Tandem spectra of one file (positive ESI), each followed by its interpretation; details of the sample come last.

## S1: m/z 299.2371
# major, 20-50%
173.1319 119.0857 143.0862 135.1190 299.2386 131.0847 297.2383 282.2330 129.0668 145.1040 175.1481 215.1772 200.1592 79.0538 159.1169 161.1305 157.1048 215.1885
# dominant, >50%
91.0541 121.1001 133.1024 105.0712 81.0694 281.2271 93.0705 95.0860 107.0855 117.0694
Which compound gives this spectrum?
The ion is C21H31O+. Estimated probability 0.99. Retention time: 10.1 min.
Annotated peaks: 299.2386: C21H31O+ precursor; 281.2271: C21H29+ (H2O lost); 175.1481: C13H19+ (C8H12O lost); 173.1319: C13H17+ (C8H14O lost); 159.1169: C12H15+ (C9H16O lost); 143.0862: C11H11+ (C10H20O lost); 131.0847: C10H11+ (C11H20O lost); 119.0857: C9H11+ (C12H20O lost); 117.0694: C9H9+ (C12H22O lost); 107.0855: C8H11+ (C13H20O lost); 95.0860: C7H11+; 93.0705: C7H9+; 91.0541: C7H7+; 81.0694: C6H9+; 79.0538: C6H7+

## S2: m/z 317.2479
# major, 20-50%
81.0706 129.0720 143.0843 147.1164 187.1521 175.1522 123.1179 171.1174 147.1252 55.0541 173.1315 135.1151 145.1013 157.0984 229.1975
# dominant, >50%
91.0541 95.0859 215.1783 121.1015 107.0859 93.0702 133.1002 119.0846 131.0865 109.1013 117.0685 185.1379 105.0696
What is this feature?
The ion is C21H33O2+. Estimated probability 1.00. Retention time: 10.1 min.
Annotated peaks: 215.1783: C16H23+ (C5H10O2 lost); 173.1315: C13H17+ (C8H16O2 lost); 171.1174: C13H15+ (C8H18O2 lost); 147.1164: C11H15+ (C10H18O2 lost); 145.1013: C11H13+ (C10H20O2 lost); 133.1002: C10H13+ (C11H20O2 lost); 131.0865: C10H11+ (C11H22O2 lost); 121.1015: C9H13+ (C12H20O2 lost); 119.0846: C9H11+ (C12H22O2 lost); 109.1013: C8H13+; 107.0859: C8H11+; 105.0696: C8H9+; 95.0859: C7H11+; 93.0702: C7H9+; 91.0541: C7H7+; 81.0706: C6H9+; 55.0541: C4H7+

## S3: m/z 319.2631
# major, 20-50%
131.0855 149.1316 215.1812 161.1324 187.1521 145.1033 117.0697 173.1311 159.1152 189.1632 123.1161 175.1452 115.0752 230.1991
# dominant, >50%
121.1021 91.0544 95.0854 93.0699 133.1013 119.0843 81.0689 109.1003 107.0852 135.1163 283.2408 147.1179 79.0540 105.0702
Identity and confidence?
The ion is C21H35O2+. Estimated probability 1.00. Retention time: 10.2 min.
Annotated peaks: 283.2408: C21H31+ (2 H2O lost); 189.1632: C14H21+ (C7H14O2 lost); 161.1324: C12H17+ (C9H18O2 lost); 149.1316: C11H17+ (C10H18O2 lost); 135.1163: C10H15+ (C11H20O2 lost); 133.1013: C10H13+ (C11H22O2 lost); 131.0855: C10H11+ (C11H24O2 lost); 123.1161: C9H15+ (C12H20O2 lost); 121.1021: C9H13+ (C12H22O2 lost); 117.0697: C9H9+; 115.0752: C6H11O2+; 109.1003: C8H13+; 107.0852: C8H11+; 105.0702: C8H9+; 95.0854: C7H11+; 93.0699: C7H9+; 91.0544: C7H7+; 81.0689: C6H9+; 79.0540: C6H7+

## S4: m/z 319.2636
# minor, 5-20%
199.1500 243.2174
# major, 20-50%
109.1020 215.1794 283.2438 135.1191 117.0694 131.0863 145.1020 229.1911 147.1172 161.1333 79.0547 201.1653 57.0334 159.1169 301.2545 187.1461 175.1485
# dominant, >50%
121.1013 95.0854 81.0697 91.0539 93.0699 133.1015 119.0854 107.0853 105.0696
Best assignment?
The ion is C21H35O2+. Estimated probability 1.00. Retention time: 10.2 min.
Annotated peaks: 215.1794: C16H23+ (C5H12O2 lost); 175.1485: C13H19+ (C8H16O2 lost); 161.1333: C12H17+ (C9H18O2 lost); 159.1169: C12H15+ (C9H20O2 lost); 147.1172: C11H15+ (C10H20O2 lost); 145.1020: C11H13+ (C10H22O2 lost); 133.1015: C10H13+ (C11H22O2 lost); 131.0863: C10H11+ (C11H24O2 lost); 121.1013: C9H13+ (C12H22O2 lost); 119.0854: C9H11+; 117.0694: C9H9+; 109.1020: C8H13+; 107.0853: C8H11+; 105.0696: C8H9+; 95.0854: C7H11+; 93.0699: C7H9+; 91.0539: C7H7+; 81.0697: C6H9+; 79.0547: C6H7+; 57.0334: C3H5O+

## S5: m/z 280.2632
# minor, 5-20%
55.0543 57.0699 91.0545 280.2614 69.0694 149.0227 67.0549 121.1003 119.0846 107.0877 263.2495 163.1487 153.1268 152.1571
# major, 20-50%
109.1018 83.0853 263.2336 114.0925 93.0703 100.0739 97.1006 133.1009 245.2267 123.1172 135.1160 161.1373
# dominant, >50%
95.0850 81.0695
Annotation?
The ion is C18H34NO+. Estimated probability 1.00. Retention time: 10.3 min.
Annotated peaks: 280.2614: C18H34NO+ precursor; 245.2267: C18H29+ (H2O + NH3 lost); 163.1487: C12H19+ (C6H15NO lost); 153.1268: C10H17O+ (C8H17N lost); 135.1160: C10H15+ (C8H19NO lost); 133.1009: C10H13+ (C8H21NO lost); 123.1172: C9H15+ (C9H19NO lost); 121.1003: C9H13+ (C9H21NO lost); 119.0846: C9H11+ (C9H23NO lost); 109.1018: C8H13+ (C10H21NO lost); 97.1006: C7H13+ (C11H21NO lost); 95.0850: C7H11+ (C11H23NO lost); 93.0703: C7H9+ (C11H25NO lost); 91.0545: C7H7+ (C11H27NO lost); 83.0853: C6H11+ (C12H23NO lost); 81.0695: C6H9+ (C12H25NO lost); 69.0694: C5H9+; 67.0549: C5H7+; 57.0699: C4H9+; 55.0543: C4H7+

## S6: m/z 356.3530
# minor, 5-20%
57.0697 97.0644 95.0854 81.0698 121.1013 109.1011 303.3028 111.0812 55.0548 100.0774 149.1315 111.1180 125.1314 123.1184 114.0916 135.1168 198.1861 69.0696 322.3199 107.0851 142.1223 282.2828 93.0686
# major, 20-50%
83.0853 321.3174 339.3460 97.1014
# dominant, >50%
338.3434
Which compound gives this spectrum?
The ion is C22H46NO2+. Estimated probability 1.00. Retention time: 10.4 min.
Annotated peaks: 338.3434: C22H44NO+ (H2O lost); 198.1861: C12H24NO+ (C10H22O lost); 149.1315: C11H17+; 142.1223: C8H16NO+; 135.1168: C10H15+; 121.1013: C9H13+; 114.0916: C6H12NO+; 111.0812: C7H11O+; 109.1011: C8H13+; 107.0851: C8H11+; 97.1014: C7H13+; 97.0644: C6H9O+; 95.0854: C7H11+; 83.0853: C6H11+; 81.0698: C6H9+; 69.0696: C5H9+; 57.0697: C4H9+; 55.0548: C4H7+

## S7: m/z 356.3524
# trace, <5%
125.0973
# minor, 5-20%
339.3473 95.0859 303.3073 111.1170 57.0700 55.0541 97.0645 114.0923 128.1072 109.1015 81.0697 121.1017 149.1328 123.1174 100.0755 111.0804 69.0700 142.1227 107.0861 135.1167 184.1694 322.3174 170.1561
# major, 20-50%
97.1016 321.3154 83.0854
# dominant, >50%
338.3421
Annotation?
C22H46NO2+; most likely C22H45NO2 as [M+H]+. No structure assigned. Estimated probability 0.91. Retention time: 10.5 min.
Annotated peaks: 338.3421: C22H44NO+ (H2O lost); 321.3154: C22H41O+ (H2O + NH3 lost); 184.1694: C11H22NO+ (C11H24O lost); 149.1328: C11H17+; 142.1227: C8H16NO+; 135.1167: C10H15+; 128.1072: C7H14NO+; 123.1174: C9H15+; 121.1017: C9H13+; 111.1170: C8H15+; 111.0804: C7H11O+; 109.1015: C8H13+; 107.0861: C8H11+; 100.0755: C5H10NO+; 97.1016: C7H13+; 97.0645: C6H9O+; 95.0859: C7H11+; 83.0854: C6H11+; 81.0697: C6H9+; 69.0700: C5H9+; 57.0700: C4H9+; 55.0541: C4H7+

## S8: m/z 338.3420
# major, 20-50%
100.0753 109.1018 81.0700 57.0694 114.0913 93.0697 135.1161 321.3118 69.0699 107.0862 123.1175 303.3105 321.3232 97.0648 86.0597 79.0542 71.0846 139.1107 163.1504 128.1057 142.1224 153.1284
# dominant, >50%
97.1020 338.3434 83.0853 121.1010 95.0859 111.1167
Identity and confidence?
The ion is C22H44NO+. Estimated probability 1.00. Retention time: 10.5 min.
Annotated peaks: 338.3434: C22H44NO+ precursor; 142.1224: C8H16NO+ (C14H28 lost); 139.1107: C9H15O+ (C13H29N lost); 135.1161: C10H15+; 123.1175: C9H15+; 121.1010: C9H13+; 114.0913: C6H12NO+; 111.1167: C8H15+; 109.1018: C8H13+; 107.0862: C8H11+; 100.0753: C5H10NO+; 97.1020: C7H13+; 97.0648: C6H9O+; 95.0859: C7H11+; 93.0697: C7H9+; 86.0597: C4H8NO+; 83.0853: C6H11+; 81.0700: C6H9+; 79.0542: C6H7+; 71.0846: C5H11+; 69.0699: C5H9+; 57.0694: C4H9+

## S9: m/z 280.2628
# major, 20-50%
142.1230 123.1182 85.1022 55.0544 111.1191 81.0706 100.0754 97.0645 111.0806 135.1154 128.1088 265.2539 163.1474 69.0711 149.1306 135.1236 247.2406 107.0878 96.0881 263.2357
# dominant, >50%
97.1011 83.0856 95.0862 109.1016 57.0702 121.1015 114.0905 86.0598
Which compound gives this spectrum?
The ion is C18H34NO+. Estimated probability 1.00. Retention time: 10.5 min.
Annotated peaks: 263.2357: C18H31O+ (NH3 lost); 163.1474: C12H19+ (C6H15NO lost); 142.1230: C8H16NO+ (C10H18 lost); 121.1015: C9H13+ (C9H21NO lost); 114.0905: C6H12NO+ (C12H22 lost); 111.0806: C7H11O+ (C11H23N lost); 109.1016: C8H13+ (C10H21NO lost); 100.0754: C5H10NO+ (C13H24 lost); 97.1011: C7H13+ (C11H21NO lost); 97.0645: C6H9O+ (C12H25N lost); 95.0862: C7H11+ (C11H23NO lost); 86.0598: C4H8NO+ (C14H26 lost); 85.1022: C6H13+ (C12H21NO lost); 83.0856: C6H11+ (C12H23NO lost); 81.0706: C6H9+ (C12H25NO lost); 57.0702: C4H9+; 55.0544: C4H7+

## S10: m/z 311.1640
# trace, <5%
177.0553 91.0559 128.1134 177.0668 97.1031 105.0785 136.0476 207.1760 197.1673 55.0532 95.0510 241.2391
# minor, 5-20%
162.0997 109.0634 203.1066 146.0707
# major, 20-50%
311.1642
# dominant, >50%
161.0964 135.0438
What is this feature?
Avobenzone, COc1ccc(C(=O)CC(=O)c2ccc(C(C)(C)C)cc2)cc1; C20H22O3, [M+H]+. No standard was run. Estimated probability 0.93. Retention time: 10.8 min.
Possible structures for C20H22O3 [M+H]+ (probability): Avobenzone, COc1ccc(C(=O)CC(=O)c2ccc(C(C)(C)C)cc2)cc1 (0.93); none of these (0.07)
Annotated peaks: 311.1642: C20H23O3+ precursor; 203.1066: C13H15O2+ from *C(=O)CC(=O)c1ccc(C(C)(C)C)cc1; 177.0553: C10H9O3+ from *C(=O)CC(=O)c1ccc(OC)cc1; 161.0964: C11H13O+ from *C(=O)c1ccc(C(C)(C)C)cc1; 135.0438: C8H7O2+ methylenedioxybenzyl or methoxybenzoyl

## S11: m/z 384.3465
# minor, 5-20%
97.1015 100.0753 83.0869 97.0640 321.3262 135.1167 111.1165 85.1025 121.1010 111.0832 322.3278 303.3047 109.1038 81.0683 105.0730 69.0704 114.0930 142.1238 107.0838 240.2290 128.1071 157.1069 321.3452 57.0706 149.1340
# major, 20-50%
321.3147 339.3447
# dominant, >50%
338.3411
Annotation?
The ion is C23H46NO3+. Estimated probability 1.00. Retention time: 10.9 min.
Annotated peaks: 338.3411: C22H44NO+ (CH2O2 lost); 321.3147: C22H41O+ (CH5NO2 lost); 303.3047: C22H39+ (CH7NO3 lost); 135.1167: C10H15+; 128.1071: C7H14NO+; 121.1010: C9H13+; 111.1165: C8H15+; 100.0753: C5H10NO+; 97.1015: C7H13+; 97.0640: C6H9O+; 69.0704: C5H9+; 57.0706: C4H9+

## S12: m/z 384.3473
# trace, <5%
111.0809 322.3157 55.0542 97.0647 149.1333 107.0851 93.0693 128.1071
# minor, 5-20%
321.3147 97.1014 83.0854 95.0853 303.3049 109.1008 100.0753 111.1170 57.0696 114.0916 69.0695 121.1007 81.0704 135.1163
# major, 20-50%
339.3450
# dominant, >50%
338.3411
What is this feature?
C23H46NO3+; most likely C23H45NO3 as [M+H]+. No structure assigned. Estimated probability 0.95. Retention time: 11.0 min.
Possible structures for C23H45NO3 [M+H]+ (probability): 23-amino-23-oxotricosanoic acid, NC(=O)CCCCCCCCCCCCCCCCCCCCCC(=O)O (0.09); 2-amino-8-oxotricosanoic acid, CCCCCCCCCCCCCCCC(=O)CCCCCC(N)C(=O)O (0.05); none of these (0.86)
Annotated peaks: 338.3411: C22H44NO+ (CH2O2 lost); 321.3147: C22H41O+ (CH5NO2 lost); 303.3049: C22H39+ (CH7NO3 lost); 135.1163: C10H15+; 121.1007: C9H13+; 114.0916: C6H12NO+; 111.1170: C8H15+; 111.0809: C7H11O+; 109.1008: C8H13+; 100.0753: C5H10NO+; 97.1014: C7H13+; 95.0853: C7H11+; 83.0854: C6H11+; 81.0704: C6H9+; 69.0695: C5H9+; 57.0696: C4H9+; 55.0542: C4H7+

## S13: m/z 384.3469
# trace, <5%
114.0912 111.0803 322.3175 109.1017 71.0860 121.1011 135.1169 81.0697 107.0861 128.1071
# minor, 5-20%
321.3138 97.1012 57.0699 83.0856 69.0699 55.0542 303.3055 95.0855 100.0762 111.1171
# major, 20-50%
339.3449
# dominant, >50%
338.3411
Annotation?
C23H46NO3+; most likely C23H45NO3 as [M+H]+. No structure assigned. Estimated probability 0.94. Retention time: 11.0 min.
Possible structures for C23H45NO3 [M+H]+ (probability): 23-amino-23-oxotricosanoic acid, NC(=O)CCCCCCCCCCCCCCCCCCCCCC(=O)O (0.09); 2-amino-8-oxotricosanoic acid, CCCCCCCCCCCCCCCC(=O)CCCCCC(N)C(=O)O (0.05); none of these (0.86)
Annotated peaks: 338.3411: C22H44NO+ (CH2O2 lost); 321.3138: C22H41O+ (CH5NO2 lost); 303.3055: C22H39+ (CH7NO3 lost); 135.1169: C10H15+; 121.1011: C9H13+; 114.0912: C6H12NO+; 111.1171: C8H15+; 111.0803: C7H11O+; 109.1017: C8H13+; 100.0762: C5H10NO+; 97.1012: C7H13+; 95.0855: C7H11+; 83.0856: C6H11+; 71.0860: C5H11+; 69.0699: C5H9+; 57.0699: C4H9+; 55.0542: C4H7+

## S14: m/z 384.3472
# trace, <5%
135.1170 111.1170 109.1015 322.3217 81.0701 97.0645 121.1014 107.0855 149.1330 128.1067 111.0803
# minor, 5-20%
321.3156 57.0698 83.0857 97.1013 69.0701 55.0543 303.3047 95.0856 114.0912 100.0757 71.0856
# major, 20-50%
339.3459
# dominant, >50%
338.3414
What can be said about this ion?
C23H46NO3+; most likely C23H45NO3 as [M+H]+. No structure assigned. Likely class: Fatty Acyls. Estimated probability 0.95. Retention time: 11.0 min.
Annotated peaks: 338.3414: C22H44NO+ (CH2O2 lost); 321.3156: C22H41O+ (CH5NO2 lost); 303.3047: C22H39+ (CH7NO3 lost); 135.1170: C10H15+; 114.0912: C6H12NO+; 111.1170: C8H15+; 109.1015: C8H13+; 100.0757: C5H10NO+; 97.1013: C7H13+; 95.0856: C7H11+; 83.0857: C6H11+; 71.0856: C5H11+; 69.0701: C5H9+; 57.0698: C4H9+; 55.0543: C4H7+

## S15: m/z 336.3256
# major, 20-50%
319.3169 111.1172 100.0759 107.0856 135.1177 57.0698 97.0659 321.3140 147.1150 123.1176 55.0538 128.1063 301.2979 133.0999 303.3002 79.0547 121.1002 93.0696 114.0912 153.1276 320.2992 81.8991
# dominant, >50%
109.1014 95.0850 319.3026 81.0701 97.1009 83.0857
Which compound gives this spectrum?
The ion is C22H42NO+. Estimated probability 0.94. Retention time: 11.2 min.
Annotated peaks: 153.1276: C10H17O+ (C12H25N lost); 135.1177: C10H15+; 128.1063: C7H14NO+; 123.1176: C9H15+; 121.1002: C9H13+; 114.0912: C6H12NO+; 111.1172: C8H15+; 109.1014: C8H13+; 107.0856: C8H11+; 100.0759: C5H10NO+; 97.1009: C7H13+; 95.0850: C7H11+; 93.0696: C7H9+; 83.0857: C6H11+; 81.0701: C6H9+; 79.0547: C6H7+; 57.0698: C4H9+; 55.0538: C4H7+

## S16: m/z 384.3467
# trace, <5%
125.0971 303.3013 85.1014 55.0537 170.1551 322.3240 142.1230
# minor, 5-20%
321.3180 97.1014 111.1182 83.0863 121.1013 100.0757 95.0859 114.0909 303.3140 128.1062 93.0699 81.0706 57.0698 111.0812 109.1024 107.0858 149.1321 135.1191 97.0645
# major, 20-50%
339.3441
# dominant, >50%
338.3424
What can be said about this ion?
C23H46NO3+; most likely C23H45NO3 as [M+H]+. No structure assigned. Estimated probability 0.98. Retention time: 11.2 min.
Annotated peaks: 338.3424: C22H44NO+ (CH2O2 lost); 149.1321: C11H17+; 128.1062: C7H14NO+; 121.1013: C9H13+; 114.0909: C6H12NO+; 111.0812: C7H11O+; 107.0858: C8H11+; 100.0757: C5H10NO+; 97.1014: C7H13+; 97.0645: C6H9O+; 95.0859: C7H11+; 93.0699: C7H9+; 85.1014: C6H13+; 83.0863: C6H11+; 81.0706: C6H9+; 57.0698: C4H9+; 55.0537: C4H7+

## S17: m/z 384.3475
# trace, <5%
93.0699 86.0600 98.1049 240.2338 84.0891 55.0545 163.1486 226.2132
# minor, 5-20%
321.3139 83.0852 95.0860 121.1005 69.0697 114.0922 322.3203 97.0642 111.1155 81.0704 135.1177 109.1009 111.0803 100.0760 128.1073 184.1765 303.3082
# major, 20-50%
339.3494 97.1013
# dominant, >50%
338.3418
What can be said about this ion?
C23H46NO3+; most likely C23H45NO3 as [M+H]+. No structure assigned. Estimated probability 0.94. Retention time: 11.2 min.
Possible structures for C23H45NO3 [M+H]+ (probability): 23-amino-23-oxotricosanoic acid, NC(=O)CCCCCCCCCCCCCCCCCCCCCC(=O)O (0.09); 2-amino-8-oxotricosanoic acid, CCCCCCCCCCCCCCCC(=O)CCCCCC(N)C(=O)O (0.05); none of these (0.86)
Annotated peaks: 338.3418: C22H44NO+ (CH2O2 lost); 321.3139: C22H41O+ (CH5NO2 lost); 163.1486: C12H19+; 135.1177: C10H15+; 128.1073: C7H14NO+; 121.1005: C9H13+; 114.0922: C6H12NO+; 111.0803: C7H11O+; 109.1009: C8H13+; 100.0760: C5H10NO+; 97.1013: C7H13+; 97.0642: C6H9O+; 95.0860: C7H11+; 93.0699: C7H9+; 86.0600: C4H8NO+; 83.0852: C6H11+; 81.0704: C6H9+; 69.0697: C5H9+; 55.0545: C4H7+

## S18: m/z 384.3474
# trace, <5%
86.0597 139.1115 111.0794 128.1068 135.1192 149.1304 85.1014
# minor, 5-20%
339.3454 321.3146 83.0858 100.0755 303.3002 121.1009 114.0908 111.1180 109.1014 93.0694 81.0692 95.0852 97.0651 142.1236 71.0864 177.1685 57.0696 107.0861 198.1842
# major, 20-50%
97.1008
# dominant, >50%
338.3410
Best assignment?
C23H46NO3+; most likely C23H45NO3 as [M+H]+. No structure assigned. Estimated probability 0.98. Retention time: 11.2 min.
Annotated peaks: 338.3410: C22H44NO+ (CH2O2 lost); 321.3146: C22H41O+ (CH5NO2 lost); 198.1842: C12H24NO+ (C11H22O2 lost); 142.1236: C8H16NO+; 139.1115: C9H15O+; 128.1068: C7H14NO+; 121.1009: C9H13+; 114.0908: C6H12NO+; 109.1014: C8H13+; 107.0861: C8H11+; 100.0755: C5H10NO+; 97.1008: C7H13+; 97.0651: C6H9O+; 95.0852: C7H11+; 93.0694: C7H9+; 86.0597: C4H8NO+; 85.1014: C6H13+; 83.0858: C6H11+; 81.0692: C6H9+; 71.0864: C5H11+; 57.0696: C4H9+

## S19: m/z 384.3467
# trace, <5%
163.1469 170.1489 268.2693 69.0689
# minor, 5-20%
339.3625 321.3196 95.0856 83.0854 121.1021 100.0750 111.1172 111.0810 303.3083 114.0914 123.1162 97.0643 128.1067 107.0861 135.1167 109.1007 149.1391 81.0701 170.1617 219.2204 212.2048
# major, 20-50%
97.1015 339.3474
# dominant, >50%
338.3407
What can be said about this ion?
C23H46NO3+; most likely C23H45NO3 as [M+H]+. No structure assigned. Estimated probability 0.93. Retention time: 11.4 min.
Possible structures for C23H45NO3 [M+H]+ (probability): 23-amino-23-oxotricosanoic acid, NC(=O)CCCCCCCCCCCCCCCCCCCCCC(=O)O (0.09); 2-amino-8-oxotricosanoic acid, CCCCCCCCCCCCCCCC(=O)CCCCCC(N)C(=O)O (0.05); none of these (0.86)
Annotated peaks: 338.3407: C22H44NO+ (CH2O2 lost); 135.1167: C10H15+; 128.1067: C7H14NO+; 123.1162: C9H15+; 121.1021: C9H13+; 114.0914: C6H12NO+; 111.1172: C8H15+; 111.0810: C7H11O+; 109.1007: C8H13+; 107.0861: C8H11+; 100.0750: C5H10NO+; 97.1015: C7H13+; 97.0643: C6H9O+; 95.0856: C7H11+; 83.0854: C6H11+; 81.0701: C6H9+; 69.0689: C5H9+

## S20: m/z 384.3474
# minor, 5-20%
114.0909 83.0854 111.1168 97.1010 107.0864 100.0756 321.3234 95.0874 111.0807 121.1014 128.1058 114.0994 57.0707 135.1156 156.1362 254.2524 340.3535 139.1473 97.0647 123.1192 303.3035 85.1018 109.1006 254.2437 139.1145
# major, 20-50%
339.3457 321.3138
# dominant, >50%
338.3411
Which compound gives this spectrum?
C23H46NO3+; most likely C23H45NO3 as [M+H]+. No structure assigned. Estimated probability 0.80. Retention time: 11.4 min.
Annotated peaks: 338.3411: C22H44NO+ (CH2O2 lost); 321.3138: C22H41O+ (CH5NO2 lost); 303.3035: C22H39+ (CH7NO3 lost); 139.1473: C10H19+; 121.1014: C9H13+; 114.0909: C6H12NO+; 111.1168: C8H15+; 111.0807: C7H11O+; 109.1006: C8H13+; 107.0864: C8H11+; 100.0756: C5H10NO+; 97.1010: C7H13+; 97.0647: C6H9O+; 85.1018: C6H13+; 83.0854: C6H11+; 57.0707: C4H9+

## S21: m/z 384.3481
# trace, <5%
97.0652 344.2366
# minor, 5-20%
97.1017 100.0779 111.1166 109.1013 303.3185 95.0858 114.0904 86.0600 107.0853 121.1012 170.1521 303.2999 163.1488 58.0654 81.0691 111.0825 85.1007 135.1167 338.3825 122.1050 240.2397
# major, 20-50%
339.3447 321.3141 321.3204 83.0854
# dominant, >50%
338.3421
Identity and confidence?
The ion is C23H46NO3+. Estimated probability 0.90. Retention time: 11.4 min.
Annotated peaks: 338.3421: C22H44NO+ (CH2O2 lost); 321.3141: C22H41O+ (CH5NO2 lost); 163.1488: C12H19+; 135.1167: C10H15+; 121.1012: C9H13+; 114.0904: C6H12NO+; 111.1166: C8H15+; 109.1013: C8H13+; 107.0853: C8H11+; 97.1017: C7H13+; 97.0652: C6H9O+; 95.0858: C7H11+; 86.0600: C4H8NO+; 85.1007: C6H13+; 83.0854: C6H11+; 81.0691: C6H9+; 58.0654: C3H8N+

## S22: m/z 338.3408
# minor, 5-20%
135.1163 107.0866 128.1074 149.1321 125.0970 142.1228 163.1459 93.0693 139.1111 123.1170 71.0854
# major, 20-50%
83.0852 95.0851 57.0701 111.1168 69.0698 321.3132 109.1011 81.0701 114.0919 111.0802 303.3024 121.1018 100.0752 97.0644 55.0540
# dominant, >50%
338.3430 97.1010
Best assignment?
FA 22:1 amide, C22H43NO, [M+H]+ (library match). Double-bond position and branching are not determined. May be an in-source fragment of S19. Retention time: 11.4 min.
Annotated peaks: 338.3430: C22H44NO+ precursor; 149.1321: C11H17+ (C11H27NO lost); 142.1228: C8H16NO+ (C14H28 lost); 139.1111: C9H15O+ (C13H29N lost); 135.1163: C10H15+; 128.1074: C7H14NO+; 125.0970: C8H13O+; 123.1170: C9H15+; 121.1018: C9H13+; 114.0919: C6H12NO+; 111.1168: C8H15+; 111.0802: C7H11O+; 109.1011: C8H13+; 100.0752: C5H10NO+; 97.1010: C7H13+; 97.0644: C6H9O+; 95.0851: C7H11+; 93.0693: C7H9+; 83.0852: C6H11+; 81.0701: C6H9+; 71.0854: C5H11+; 69.0698: C5H9+; 57.0701: C4H9+; 55.0540: C4H7+

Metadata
Organism: Dictyotales
Acquired on: UHPLC-ESI-MS qTof
Preparation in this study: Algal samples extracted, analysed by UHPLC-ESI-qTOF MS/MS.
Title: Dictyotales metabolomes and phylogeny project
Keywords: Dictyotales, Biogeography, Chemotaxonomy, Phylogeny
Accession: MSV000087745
